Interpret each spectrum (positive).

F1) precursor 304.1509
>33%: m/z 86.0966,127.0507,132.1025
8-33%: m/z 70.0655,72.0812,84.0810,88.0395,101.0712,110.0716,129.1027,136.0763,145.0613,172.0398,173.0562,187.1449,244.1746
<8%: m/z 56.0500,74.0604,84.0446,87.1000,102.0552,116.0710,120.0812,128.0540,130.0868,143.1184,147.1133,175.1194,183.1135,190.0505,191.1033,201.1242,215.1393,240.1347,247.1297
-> Likely formula C12H21N3O6 ([M+H]+, ion C12H22N3O6+). Confidence 0.96. RT 44 s.
Peak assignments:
- 56.0500 = C3H6N+
- 70.0655 = C4H8N+
- 72.0812 = C4H10N+
- 74.0604 = C3H8NO+
- 84.0446 = C4H6NO+
- 84.0810 = C5H10N+
- 86.0966 = C5H12N+
- 88.0395 = C3H6NO2+
- 101.0712 = C4H9N2O+
- 102.0552 = C4H8NO2+
- 110.0716 = C5H8N3+ (loss of C7H14O6)
- 116.0710 = C5H10NO2+ (loss of C7H12N2O4)
- 120.0812 = C8H10N+ (loss of C4H12N2O6)
- 127.0507 = C5H7N2O2+ (loss of C7H15NO4)
- 129.1027 = C6H13N2O+ (loss of C6H9NO5)
- 130.0868 = C6H12NO2+ (loss of C6H10N2O4)
- 132.1025 = C6H14NO2+ (loss of C6H8N2O4)
- 136.0763 = C8H10NO+ (loss of C4H12N2O5)
- 143.1184 = C7H15N2O+ (loss of C5H7NO5)
- 145.0613 = C5H9N2O3+ (loss of C7H13NO3)
- 147.1133 = C6H15N2O2+ (loss of C6H7NO4)
- 172.0398 = C10H6NO2+ (loss of C2H16N2O4)
- 173.0562 = C6H9N2O4+ (loss of C6H13NO2)
- 183.1135 = C9H15N2O2+ (loss of C3H7NO4)
- 187.1449 = C9H19N2O2+ (loss of C3H3NO4)
- 190.0505 = C10H8NO3+ (loss of C2H14N2O3)
- 191.1033 = C7H15N2O4+ (loss of C5H7NO2)
- 201.1242 = C9H17N2O3+ (loss of C3H5NO3)
- 215.1393 = C10H19N2O3+ (loss of C2H3NO3)
- 240.1347 = C11H18N3O3+ (loss of CH2O2 + H2O)
- 247.1297 = C10H19N2O5+ (loss of C2H3NO)

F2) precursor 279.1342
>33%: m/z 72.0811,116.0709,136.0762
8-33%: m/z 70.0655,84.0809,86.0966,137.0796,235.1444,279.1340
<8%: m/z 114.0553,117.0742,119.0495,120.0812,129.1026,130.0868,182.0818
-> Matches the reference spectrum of tyrosyl-proline. Formula C14H18N2O4, ion [M+H]+, structure NC(Cc1ccc(O)cc1)C(=O)N1CCCC1C(=O)O. Belongs to Organic acids and derivatives / Carboxylic acids and derivatives. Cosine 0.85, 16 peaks. RT 45 s.
Peak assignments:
- 70.0655 = C4H8N+ pyrrolinium (proline/pyrrolidine immonium)
- 72.0811 = C4H10N+
- 84.0809 = C5H10N+ (loss of C9H9NO4)
- 86.0966 = C5H12N+ (loss of C9H7NO4)
- 114.0553 = C5H8NO2+ (piece *N1CCCC1C(=O)O)
- 116.0709 = C5H10NO2+ (piece *N1CCCC1C(=O)O)
- 119.0495 = C8H7O+ (loss of C6H12N2O3)
- 120.0812 = C8H10N+ phenylalanine immonium
- 136.0762 = C8H10NO+ tyrosine immonium
- 279.1340 = C14H19N2O4+ (precursor)

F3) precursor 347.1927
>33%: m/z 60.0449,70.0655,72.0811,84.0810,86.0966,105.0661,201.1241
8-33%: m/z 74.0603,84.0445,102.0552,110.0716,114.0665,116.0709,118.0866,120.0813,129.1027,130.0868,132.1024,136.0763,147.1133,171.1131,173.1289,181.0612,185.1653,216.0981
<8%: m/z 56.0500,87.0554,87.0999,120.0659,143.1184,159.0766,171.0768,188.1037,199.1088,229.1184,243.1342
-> Likely formula C14H26N4O6 ([M+H]+, ion C14H27N4O6+). Confidence 0.87. RT 46 s.
Peak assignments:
- 56.0500 = C3H6N+
- 60.0449 = C2H6NO+
- 70.0655 = C4H8N+
- 72.0811 = C4H10N+
- 74.0603 = C3H8NO+
- 84.0445 = C4H6NO+
- 84.0810 = C5H10N+
- 86.0966 = C5H12N+
- 87.0554 = C3H7N2O+
- 102.0552 = C4H8NO2+
- 105.0661 = C3H9N2O2+
- 110.0716 = C5H8N3+
- 114.0665 = C4H8N3O+
- 116.0709 = C5H10NO2+
- 118.0866 = C5H12NO2+
- 120.0659 = C4H10NO3+
- 120.0813 = C8H10N+
- 129.1027 = C6H13N2O+
- 130.0868 = C6H12NO2+
- 132.1024 = C6H14NO2+
- 136.0763 = C8H10NO+
- 143.1184 = C7H15N2O+
- 147.1133 = C6H15N2O2+
- 159.0766 = C6H11N2O3+ (loss of C8H16N2O3)
- 171.0768 = C7H11N2O3+ (loss of C7H16N2O3)
- 171.1131 = C8H15N2O2+ (loss of C6H12N2O4)
- 173.1289 = C8H17N2O2+ (loss of C6H10N2O4)
- 181.0612 = C8H9N2O3+ (loss of C6H18N2O3)
- 185.1653 = C10H21N2O+ (loss of C4H6N2O5)
- 188.1037 = C7H14N3O3+ (loss of C7H13NO3)
- 199.1088 = C9H15N2O3+ (loss of C5H12N2O3)
- 201.1241 = C9H17N2O3+ (loss of C5H10N2O3)
- 216.0981 = C8H14N3O4+ (loss of C6H13NO2)
- 229.1184 = C10H17N2O4+ (loss of C4H10N2O2)
- 243.1342 = C11H19N2O4+ (loss of C3H8N2O2)

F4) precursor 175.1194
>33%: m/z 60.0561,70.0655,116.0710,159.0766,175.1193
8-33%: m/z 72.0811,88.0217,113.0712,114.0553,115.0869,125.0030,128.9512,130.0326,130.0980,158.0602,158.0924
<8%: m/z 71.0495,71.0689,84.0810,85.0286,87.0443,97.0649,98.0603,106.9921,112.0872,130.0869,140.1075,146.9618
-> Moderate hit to Arginine, O=C(O)C(N)CCCN=C(N)N; C6H14N4O2 as [M+H]+. The formula is firmer than the structure. Class: Organic acids and derivatives > Carboxylic acids and derivatives. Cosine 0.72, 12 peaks. RT 48 s.
Peak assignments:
- 70.0655 = C4H8N+ (loss of C2H7N3O2)
- 71.0495 = C4H7O+ (loss of C2H8N4O)
- 72.0811 = C4H10N+ (loss of C2H5N3O2)
- 98.0603 = C5H8NO+ (loss of CH7N3O)
- 112.0872 = C5H10N3+ (loss of CH5NO2)
- 113.0712 = C5H9N2O+ (loss of CH6N2O)
- 115.0869 = C5H11N2O+ (loss of CH4N2O)
- 116.0710 = C5H10NO2+ (loss of CH5N3)
- 130.0980 = C5H12N3O+ (loss of CH3NO)
- 158.0924 = C6H12N3O2+ (loss of NH3)
- 175.1193 = C6H15N4O2+ (precursor)

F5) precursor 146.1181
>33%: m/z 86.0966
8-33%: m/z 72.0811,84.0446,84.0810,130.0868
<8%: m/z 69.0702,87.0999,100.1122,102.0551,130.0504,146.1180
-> The ion is C7H16NO2+. Class: Carboxylic acids and derivatives. Confidence 1.00. RT 49 s.
Peak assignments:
- 69.0702 = C5H9+ (loss of C2H7NO2)
- 72.0811 = C4H10N+ (loss of C3H6O2)
- 84.0446 = C4H6NO+ (loss of C3H10O)
- 84.0810 = C5H10N+ (loss of C2H6O2)
- 86.0966 = C5H12N+ (loss of C2H4O2)
- 100.1122 = C6H14N+ (loss of CH2O2)
- 102.0551 = C4H8NO2+ (loss of C3H8)
- 130.0868 = C6H12NO2+ (loss of CH4)
- 146.1180 = C7H16NO2+ (precursor)

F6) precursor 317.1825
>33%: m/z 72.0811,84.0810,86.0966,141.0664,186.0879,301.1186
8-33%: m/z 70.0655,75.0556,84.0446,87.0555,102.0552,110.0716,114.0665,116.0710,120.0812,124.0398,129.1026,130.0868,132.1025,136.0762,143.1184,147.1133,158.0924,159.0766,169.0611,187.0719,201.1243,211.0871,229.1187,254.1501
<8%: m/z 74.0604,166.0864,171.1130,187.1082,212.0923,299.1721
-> Likely formula C13H24N4O5 ([M+H]+, ion C13H25N4O5+). Class: Polypeptides. Confidence 0.92. RT 51 s.
Ranked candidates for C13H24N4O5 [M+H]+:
- Asn-Ala-Ile, CCC(C)C(NC(=O)C(C)NC(=O)C(N)CC(N)=O)C(=O)O 0.11
- Asn-Ala-Leu, CC(C)CC(NC(=O)C(C)NC(=O)C(N)CC(N)=O)C(=O)O 0.11
- other 0.78
Peak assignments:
- 70.0655 = C4H8N+
- 72.0811 = C4H10N+
- 74.0604 = C3H8NO+
- 75.0556 = C2H7N2O+
- 84.0446 = C4H6NO+
- 84.0810 = C5H10N+
- 86.0966 = C5H12N+
- 87.0555 = C3H7N2O+
- 102.0552 = C4H8NO2+
- 110.0716 = C5H8N3+
- 114.0665 = C4H8N3O+
- 116.0710 = C5H10NO2+
- 120.0812 = C8H10N+ (loss of C5H15N3O5)
- 124.0398 = C6H6NO2+ (loss of C7H19N3O3)
- 129.1026 = C6H13N2O+ (loss of C7H12N2O4)
- 130.0868 = C6H12NO2+ (loss of C7H13N3O3)
- 132.1025 = C6H14NO2+ (loss of C7H11N3O3)
- 136.0762 = C8H10NO+ (loss of C5H15N3O4)
- 141.0664 = C6H9N2O2+ (loss of C7H16N2O3)
- 143.1184 = C7H15N2O+ (loss of C6H10N2O4)
- 147.1133 = C6H15N2O2+ (loss of C7H10N2O3)
- 158.0924 = C6H12N3O2+ (loss of C7H13NO3)
- 159.0766 = C6H11N2O3+ (loss of C7H14N2O2)
- 166.0864 = C9H12NO2+ (loss of C4H13N3O3)
- 169.0611 = C7H9N2O3+ (loss of C6H16N2O2)
- 171.1130 = C8H15N2O2+ (loss of C5H10N2O3)
- 186.0879 = C7H12N3O3+ (loss of C6H13NO2)
- 187.0719 = C7H11N2O4+ (loss of C6H14N2O)
- 187.1082 = C8H15N2O3+ (loss of C5H10N2O2)
- 201.1243 = C9H17N2O3+ (loss of C4H8N2O2)
- 229.1187 = C10H17N2O4+ (loss of C3H8N2O)
- 254.1501 = C12H20N3O3+ (loss of CH5NO2)
- 299.1721 = C13H23N4O4+ (loss of H2O)

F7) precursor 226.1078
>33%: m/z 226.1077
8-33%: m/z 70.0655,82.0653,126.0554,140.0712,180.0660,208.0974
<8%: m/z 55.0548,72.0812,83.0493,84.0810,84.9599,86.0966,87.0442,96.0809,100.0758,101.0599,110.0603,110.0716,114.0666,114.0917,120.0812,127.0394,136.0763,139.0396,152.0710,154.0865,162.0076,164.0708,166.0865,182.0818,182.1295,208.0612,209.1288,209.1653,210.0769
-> Likely formula C11H15NO4 ([M+H]+, ion C11H16NO4+). Confidence 0.82. RT 54 s.
Peak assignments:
- 55.0548 = C4H7+ (loss of C7H9NO4)
- 70.0655 = C4H8N+ (loss of C7H8O4)
- 72.0812 = C4H10N+ (loss of C7H6O4)
- 82.0653 = C5H8N+ (loss of C6H8O4)
- 83.0493 = C5H7O+ (loss of C6H9NO3)
- 84.0810 = C5H10N+ (loss of C6H6O4)
- 86.0966 = C5H12N+ (loss of C6H4O4)
- 87.0442 = C4H7O2+ (loss of C7H9NO2)
- 96.0809 = C6H10N+ (loss of C5H6O4)
- 100.0758 = C5H10NO+ (loss of C6H6O3)
- 101.0599 = C5H9O2+ (loss of C6H7NO2)
- 110.0603 = C6H8NO+ (loss of C5H8O3)
- 114.0917 = C6H12NO+ (loss of C5H4O3)
- 120.0812 = C8H10N+ (loss of C3H6O4)
- 126.0554 = C6H8NO2+ (loss of C5H8O2)
- 127.0394 = C6H7O3+ (loss of C5H9NO)
- 136.0763 = C8H10NO+ (loss of C3H6O3)
- 139.0396 = C7H7O3+ (loss of C4H9NO)
- 140.0712 = C7H10NO2+ (loss of C4H6O2)
- 152.0710 = C8H10NO2+ (loss of C3H6O2)
- 154.0865 = C8H12NO2+ (loss of C3H4O2)
- 164.0708 = C9H10NO2+ (loss of C2H6O2)
- 166.0865 = C9H12NO2+ (loss of C2H4O2)
- 180.0660 = C9H10NO3+ (loss of C2H6O)
- 182.0818 = C9H12NO3+ (loss of C2H4O)
- 208.0974 = C11H14NO3+ (loss of H2O)
- 210.0769 = C10H12NO4+ (loss of CH4)
- 226.1077 = C11H16NO4+ (precursor)

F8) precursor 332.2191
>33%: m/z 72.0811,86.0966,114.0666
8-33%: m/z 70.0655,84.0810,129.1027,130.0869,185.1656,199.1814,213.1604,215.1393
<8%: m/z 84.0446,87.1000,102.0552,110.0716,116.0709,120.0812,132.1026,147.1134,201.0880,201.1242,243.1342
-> Likely formula C15H29N3O5 ([M+H]+, ion C15H30N3O5+). Confidence 0.96. RT 57 s.
Peak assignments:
- 70.0655 = C4H8N+
- 72.0811 = C4H10N+
- 84.0446 = C4H6NO+
- 84.0810 = C5H10N+
- 86.0966 = C5H12N+
- 102.0552 = C4H8NO2+
- 110.0716 = C5H8N3+
- 114.0666 = C4H8N3O+
- 120.0812 = C8H10N+
- 129.1027 = C6H13N2O+
- 130.0869 = C6H12NO2+
- 132.1026 = C6H14NO2+
- 147.1134 = C6H15N2O2+ (loss of C9H15NO3)
- 185.1656 = C10H21N2O+ (loss of C5H9NO4)
- 199.1814 = C11H23N2O+ (loss of C4H7NO4)
- 201.0880 = C8H13N2O4+ (loss of C7H17NO)
- 201.1242 = C9H17N2O3+ (loss of C6H13NO2)
- 213.1604 = C11H21N2O2+ (loss of C4H9NO3)
- 215.1393 = C10H19N2O3+ (loss of C5H11NO2)
- 243.1342 = C11H19N2O4+ (loss of C4H11NO)

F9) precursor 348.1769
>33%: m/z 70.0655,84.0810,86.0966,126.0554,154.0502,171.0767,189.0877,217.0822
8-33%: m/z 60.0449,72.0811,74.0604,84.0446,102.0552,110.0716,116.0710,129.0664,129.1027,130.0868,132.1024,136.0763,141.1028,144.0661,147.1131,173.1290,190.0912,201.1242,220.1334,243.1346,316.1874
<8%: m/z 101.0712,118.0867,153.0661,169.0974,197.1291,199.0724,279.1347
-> Likely formula C14H25N3O7 ([M+H]+, ion C14H26N3O7+). Confidence 0.98. RT 60 s.
Peak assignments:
- 60.0449 = C2H6NO+
- 70.0655 = C4H8N+
- 72.0811 = C4H10N+
- 74.0604 = C3H8NO+
- 84.0446 = C4H6NO+
- 84.0810 = C5H10N+
- 86.0966 = C5H12N+
- 101.0712 = C4H9N2O+
- 102.0552 = C4H8NO2+
- 110.0716 = C5H8N3+
- 116.0710 = C5H10NO2+
- 118.0867 = C5H12NO2+
- 126.0554 = C6H8NO2+
- 129.0664 = C5H9N2O2+
- 129.1027 = C6H13N2O+
- 130.0868 = C6H12NO2+
- 132.1024 = C6H14NO2+
- 136.0763 = C8H10NO+
- 141.1028 = C7H13N2O+
- 144.0661 = C6H10NO3+
- 147.1131 = C6H15N2O2+
- 153.0661 = C7H9N2O2+ (loss of C7H17NO5)
- 154.0502 = C7H8NO3+ (loss of C7H18N2O4)
- 169.0974 = C8H13N2O2+ (loss of C6H13NO5)
- 171.0767 = C7H11N2O3+ (loss of C7H15NO4)
- 173.1290 = C8H17N2O2+ (loss of C6H9NO5)
- 189.0877 = C7H13N2O4+ (loss of C7H13NO3)
- 197.1291 = C10H17N2O2+ (loss of C4H9NO5)
- 199.0724 = C8H11N2O4+ (loss of C6H15NO3)
- 201.1242 = C9H17N2O3+ (loss of C5H9NO4)
- 217.0822 = C8H13N2O5+ (loss of C6H13NO2)
- 220.1334 = C13H18NO2+ (loss of CH8N2O5)
- 243.1346 = C11H19N2O4+ (loss of C3H7NO3)

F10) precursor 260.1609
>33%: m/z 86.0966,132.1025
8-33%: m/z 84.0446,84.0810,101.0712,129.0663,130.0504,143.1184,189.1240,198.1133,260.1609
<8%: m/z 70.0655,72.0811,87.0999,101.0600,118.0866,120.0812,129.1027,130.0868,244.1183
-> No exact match. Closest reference: Gly-Ile, CCC(C)C(NC(=O)CN)C(=O)O ([M+H]+ 189.1234), shifted by +71.0371 (+C3H5NO). Formula C11H21N3O4, [M+H]+. Probably an alanine-size residue added; the site is not known. The formula is firmer than the structure. RT 62 s.
Peak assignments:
- 70.0655 = C4H8N+ (loss of C7H14N2O4)
- 72.0811 = C4H10N+ (loss of C7H12N2O4)
- 84.0446 = C4H6NO+ (loss of C7H16N2O3)
- 84.0810 = C5H10N+ (loss of C6H12N2O4)
- 86.0966 = C5H12N+ (loss of C6H10N2O4)
- 118.0866 = C5H12NO2+ (loss of C6H10N2O2)
- 120.0812 = C8H10N+ (loss of C3H12N2O4)
- 129.1027 = C6H13N2O+ (loss of C5H9NO3)
- 130.0504 = C5H8NO3+ (loss of C6H14N2O)
- 130.0868 = C6H12NO2+ (loss of C5H10N2O2)
- 132.1025 = C6H14NO2+ (loss of C5H8N2O2)
- 143.1184 = C7H15N2O+ (loss of C4H7NO3)
- 189.1240 = C8H17N2O3+ (loss of C3H5NO)
- 260.1609 = C11H22N3O4+ (precursor)

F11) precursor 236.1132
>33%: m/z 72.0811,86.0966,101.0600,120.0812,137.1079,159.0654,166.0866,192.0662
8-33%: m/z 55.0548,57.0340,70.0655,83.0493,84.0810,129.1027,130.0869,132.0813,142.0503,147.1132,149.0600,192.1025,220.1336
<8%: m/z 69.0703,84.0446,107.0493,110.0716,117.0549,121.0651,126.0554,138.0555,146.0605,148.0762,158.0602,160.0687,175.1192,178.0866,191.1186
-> The ion is C9H18NO6+. Confidence 1.00. RT 63 s.
Peak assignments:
- 55.0548 = C4H7+ (loss of C5H11NO6)
- 57.0340 = C3H5O+ (loss of C6H13NO5)
- 69.0703 = C5H9+ (loss of C4H9NO6)
- 83.0493 = C5H7O+ (loss of C4H11NO5)
- 101.0600 = C5H9O2+ (loss of C4H9NO4)
- 107.0493 = C7H7O+ (loss of C2H11NO5)
- 117.0549 = C5H9O3+ (loss of C4H9NO3)
- 121.0651 = C8H9O+ (loss of CH9NO5)
- 159.0654 = C7H11O4+ (loss of C2H7NO2)

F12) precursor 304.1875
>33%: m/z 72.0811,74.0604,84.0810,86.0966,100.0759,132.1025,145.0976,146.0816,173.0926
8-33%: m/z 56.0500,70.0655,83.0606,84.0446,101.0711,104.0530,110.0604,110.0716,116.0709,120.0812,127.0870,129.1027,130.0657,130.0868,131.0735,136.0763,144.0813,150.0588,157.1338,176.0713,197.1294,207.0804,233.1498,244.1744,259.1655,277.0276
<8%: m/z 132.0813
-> Likely formula C13H25N3O5 ([M+H]+, ion C13H26N3O5+). Confidence 0.96. RT 66 s.
Ranked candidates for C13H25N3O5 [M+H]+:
- Thr-Ala-Ile, CCC(C)C(NC(=O)C(C)NC(=O)C(N)C(C)O)C(=O)O 0.08
- Thr-Ala-Leu, CC(C)CC(NC(=O)C(C)NC(=O)C(N)C(C)O)C(=O)O 0.05
- Ala-Thr-Ile, CCC(C)C(NC(=O)C(NC(=O)C(C)N)C(C)O)C(=O)O 0.03
- other 0.84
Peak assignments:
- 56.0500 = C3H6N+
- 70.0655 = C4H8N+
- 72.0811 = C4H10N+
- 74.0604 = C3H8NO+
- 83.0606 = C4H7N2+
- 84.0446 = C4H6NO+
- 84.0810 = C5H10N+
- 86.0966 = C5H12N+
- 100.0759 = C5H10NO+
- 101.0711 = C4H9N2O+
- 110.0604 = C6H8NO+ (loss of C7H18N2O4)
- 110.0716 = C5H8N3+ (loss of C8H18O5)
- 116.0709 = C5H10NO2+ (loss of C8H16N2O3)
- 120.0812 = C8H10N+ (loss of C5H16N2O5)
- 127.0870 = C6H11N2O+ (loss of C7H15NO4)
- 129.1027 = C6H13N2O+ (loss of C7H13NO4)
- 130.0657 = C9H8N+ (loss of C4H18N2O5)
- 130.0868 = C6H12NO2+ (loss of C7H14N2O3)
- 132.0813 = C9H10N+ (loss of C4H16N2O5)
- 132.1025 = C6H14NO2+ (loss of C7H12N2O3)
- 136.0763 = C8H10NO+ (loss of C5H16N2O4)
- 144.0813 = C10H10N+ (loss of C3H16N2O5)
- 145.0976 = C6H13N2O2+ (loss of C7H13NO3)
- 146.0816 = C6H12NO3+ (loss of C7H14N2O2)
- 157.1338 = C8H17N2O+ (loss of C5H9NO4)
- 173.0926 = C7H13N2O3+ (loss of C6H13NO2)
- 176.0713 = C10H10NO2+ (loss of C3H16N2O3)
- 197.1294 = C10H17N2O2+ (loss of C3H9NO3)
- 233.1498 = C10H21N2O4+ (loss of C3H5NO)
- 259.1655 = C12H23N2O4+ (loss of CH3NO)

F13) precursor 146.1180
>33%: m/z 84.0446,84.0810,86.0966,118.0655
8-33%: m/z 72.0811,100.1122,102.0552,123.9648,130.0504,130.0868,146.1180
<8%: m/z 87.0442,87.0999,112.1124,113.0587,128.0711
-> The ion is C7H16NO2+. Confidence 1.00. RT 70 s.
Peak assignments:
- 72.0811 = C4H10N+ (loss of C3H6O2)
- 84.0446 = C4H6NO+ (loss of C3H10O)
- 84.0810 = C5H10N+ (loss of C2H6O2)
- 86.0966 = C5H12N+ (loss of C2H4O2)
- 87.0442 = C4H7O2+ (loss of C3H9N)
- 100.1122 = C6H14N+ (loss of CH2O2)
- 102.0552 = C4H8NO2+ (loss of C3H8)
- 130.0868 = C6H12NO2+ (loss of CH4)
- 146.1180 = C7H16NO2+ (precursor)

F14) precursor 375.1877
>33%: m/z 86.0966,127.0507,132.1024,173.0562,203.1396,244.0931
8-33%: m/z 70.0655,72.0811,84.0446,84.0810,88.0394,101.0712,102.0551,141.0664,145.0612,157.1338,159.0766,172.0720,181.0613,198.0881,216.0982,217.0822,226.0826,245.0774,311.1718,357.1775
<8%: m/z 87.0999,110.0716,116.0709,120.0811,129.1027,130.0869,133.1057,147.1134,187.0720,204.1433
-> Likely formula C15H26N4O7 ([M+H]+, ion C15H27N4O7+). Confidence 1.00. RT 73 s.
Peak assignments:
- 70.0655 = C4H8N+
- 72.0811 = C4H10N+
- 84.0446 = C4H6NO+
- 84.0810 = C5H10N+
- 86.0966 = C5H12N+
- 88.0394 = C3H6NO2+
- 101.0712 = C4H9N2O+
- 102.0551 = C4H8NO2+
- 110.0716 = C5H8N3+
- 116.0709 = C5H10NO2+
- 120.0811 = C8H10N+
- 127.0507 = C5H7N2O2+
- 129.1027 = C6H13N2O+
- 130.0869 = C6H12NO2+
- 132.1024 = C6H14NO2+
- 141.0664 = C6H9N2O2+
- 145.0612 = C5H9N2O3+
- 147.1134 = C6H15N2O2+
- 157.1338 = C8H17N2O+
- 159.0766 = C6H11N2O3+
- 172.0720 = C6H10N3O3+
- 173.0562 = C6H9N2O4+
- 181.0613 = C8H9N2O3+ (loss of C7H18N2O4)
- 187.0720 = C7H11N2O4+ (loss of C8H16N2O3)
- 198.0881 = C8H12N3O3+ (loss of C7H15NO4)
- 203.1396 = C9H19N2O3+ (loss of C6H8N2O4)
- 216.0982 = C8H14N3O4+ (loss of C7H13NO3)
- 217.0822 = C8H13N2O5+ (loss of C7H14N2O2)
- 226.0826 = C9H12N3O4+ (loss of C6H15NO3)
- 244.0931 = C9H14N3O5+ (loss of C6H13NO2)
- 245.0774 = C9H13N2O6+ (loss of C6H14N2O)
- 311.1718 = C14H23N4O4+ (loss of CH2O2 + H2O)
- 357.1775 = C15H25N4O6+ (loss of H2O)

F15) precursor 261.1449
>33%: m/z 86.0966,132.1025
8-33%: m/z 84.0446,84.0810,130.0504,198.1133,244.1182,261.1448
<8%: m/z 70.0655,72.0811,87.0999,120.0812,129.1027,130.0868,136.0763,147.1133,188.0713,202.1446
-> Formula C11H20N2O5, ion [M+H]+. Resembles gamma-Glutamylleucine (C(C(C)C)C(NC(=O)CCC(N)C(=O)O)C(=O)O) but not peak for peak; possibly an isomer. Class: Organic acids and derivatives > Carboxylic acids and derivatives. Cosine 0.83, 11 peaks. RT 76 s.
Peak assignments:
- 84.0446 = C4H6NO+ (loss of C7H15NO4)
- 86.0966 = C5H12N+ (loss of C6H9NO5)
- 130.0504 = C5H8NO3+ (loss of C6H13NO2)
- 132.1025 = C6H14NO2+ (loss of C5H7NO3)
- 198.1133 = C10H16NO3+ (loss of CH5NO2)
- 244.1182 = C11H18NO5+ (loss of NH3)
- 261.1448 = C11H21N2O5+ (precursor)

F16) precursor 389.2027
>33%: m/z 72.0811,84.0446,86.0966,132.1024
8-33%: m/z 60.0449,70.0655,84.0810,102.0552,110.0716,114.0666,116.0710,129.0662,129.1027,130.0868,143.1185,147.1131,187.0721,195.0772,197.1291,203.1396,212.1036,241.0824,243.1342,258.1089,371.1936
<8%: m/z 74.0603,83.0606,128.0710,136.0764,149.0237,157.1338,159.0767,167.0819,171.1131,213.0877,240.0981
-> Likely formula C16H28N4O7 ([M+H]+, ion C16H29N4O7+). Confidence 0.98. RT 77 s.
Ranked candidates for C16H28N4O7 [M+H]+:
- Gln-Glu-Ile, CCC(C)C(NC(=O)C(CCC(=O)O)NC(=O)C(N)CCC(N)=O)C(=O)O 0.06
- Glu-Gln-Ile, CCC(C)C(NC(=O)C(CCC(N)=O)NC(=O)C(N)CCC(=O)O)C(=O)O 0.04
- other 0.90
Peak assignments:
- 60.0449 = C2H6NO+
- 70.0655 = C4H8N+
- 72.0811 = C4H10N+
- 74.0603 = C3H8NO+
- 83.0606 = C4H7N2+
- 84.0446 = C4H6NO+
- 84.0810 = C5H10N+
- 86.0966 = C5H12N+
- 102.0552 = C4H8NO2+
- 110.0716 = C5H8N3+
- 114.0666 = C4H8N3O+
- 116.0710 = C5H10NO2+
- 128.0710 = C6H10NO2+
- 129.0662 = C5H9N2O2+
- 129.1027 = C6H13N2O+
- 130.0868 = C6H12NO2+
- 132.1024 = C6H14NO2+
- 136.0764 = C8H10NO+
- 143.1185 = C7H15N2O+
- 147.1131 = C6H15N2O2+
- 149.0237 = C8H5O3+
- 157.1338 = C8H17N2O+
- 159.0767 = C6H11N2O3+
- 167.0819 = C8H11N2O2+
- 171.1131 = C8H15N2O2+
- 187.0721 = C7H11N2O4+
- 195.0772 = C9H11N2O3+ (loss of C7H18N2O4)
- 197.1291 = C10H17N2O2+ (loss of C6H12N2O5)
- 203.1396 = C9H19N2O3+ (loss of C7H10N2O4)
- 212.1036 = C9H14N3O3+ (loss of C7H15NO4)
- 213.0877 = C9H13N2O4+ (loss of C7H16N2O3)
- 240.0981 = C10H14N3O4+ (loss of C6H15NO3)
- 241.0824 = C10H13N2O5+ (loss of C6H16N2O2)
- 243.1342 = C11H19N2O4+ (loss of C5H10N2O3)
- 258.1089 = C10H16N3O5+ (loss of C6H13NO2)
- 371.1936 = C16H27N4O6+ (loss of H2O)

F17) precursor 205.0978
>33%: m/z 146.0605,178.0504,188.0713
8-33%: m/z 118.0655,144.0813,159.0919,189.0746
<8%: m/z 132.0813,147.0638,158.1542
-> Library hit: Tryptophan; C11H12N2O2; [M+H]+; NC(Cc1c[nH]c2ccccc12)C(=O)O. Ambiguous: O=C(O)CNCc1c[nH]c2ccccc12 fits too. Class: Organoheterocyclic compounds > Indoles and derivatives. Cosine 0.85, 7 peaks. RT 82 s.
Peak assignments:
- 118.0655 = C8H8N+ (loss of C3H5NO2)
- 132.0813 = C9H10N+ (loss of C2H3NO2)
- 144.0813 = C10H10N+ (loss of CH3NO2)
- 146.0605 = C9H8NO+ (loss of C2H5NO)
- 159.0919 = C10H11N2+ (loss of CH2O2)
- 188.0713 = C11H10NO2+ (loss of NH3)

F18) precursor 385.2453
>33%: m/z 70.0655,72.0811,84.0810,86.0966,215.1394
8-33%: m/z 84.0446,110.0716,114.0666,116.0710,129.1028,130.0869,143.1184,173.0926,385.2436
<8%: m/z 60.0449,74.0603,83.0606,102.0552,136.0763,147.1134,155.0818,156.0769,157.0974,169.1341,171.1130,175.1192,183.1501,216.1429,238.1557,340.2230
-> Likely formula C18H32N4O5 ([M+H]+, ion C18H33N4O5+). Class: Polypeptides. Confidence 0.91. RT 82 s.
Ranked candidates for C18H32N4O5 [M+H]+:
- CCC(C)C(NC(=O)CN)C(=O)N1CCCC1C(=O)NC(C(=O)O)C(C)C (in silico) 0.13
- CC(C)CC(NC(=O)CN)C(=O)N1CCCC1C(=O)NC(C(=O)O)C(C)C (in silico) 0.05
- other 0.82
Peak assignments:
- 60.0449 = C2H6NO+
- 70.0655 = C4H8N+
- 72.0811 = C4H10N+
- 74.0603 = C3H8NO+
- 83.0606 = C4H7N2+
- 84.0446 = C4H6NO+
- 84.0810 = C5H10N+
- 86.0966 = C5H12N+
- 102.0552 = C4H8NO2+
- 110.0716 = C5H8N3+
- 114.0666 = C4H8N3O+
- 116.0710 = C5H10NO2+
- 129.1028 = C6H13N2O+
- 130.0869 = C6H12NO2+
- 136.0763 = C8H10NO+
- 143.1184 = C7H15N2O+
- 147.1134 = C6H15N2O2+
- 155.0818 = C7H11N2O2+
- 156.0769 = C6H10N3O2+
- 157.0974 = C7H13N2O2+
- 169.1341 = C9H17N2O+
- 171.1130 = C8H15N2O2+
- 173.0926 = C7H13N2O3+
- 175.1192 = C6H15N4O2+
- 183.1501 = C10H19N2O+
- 215.1394 = C10H19N2O3+ (loss of C8H14N2O2)
- 238.1557 = C12H20N3O2+ (loss of C6H13NO3)
- 340.2230 = C17H30N3O4+ (loss of CH3NO)
- 385.2436 = C18H33N4O5+ (precursor)

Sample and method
Organism or sample type: Mus musculus
MS platform: Q-Exactive
Run details: material: feces
Dataset: assorted dataset
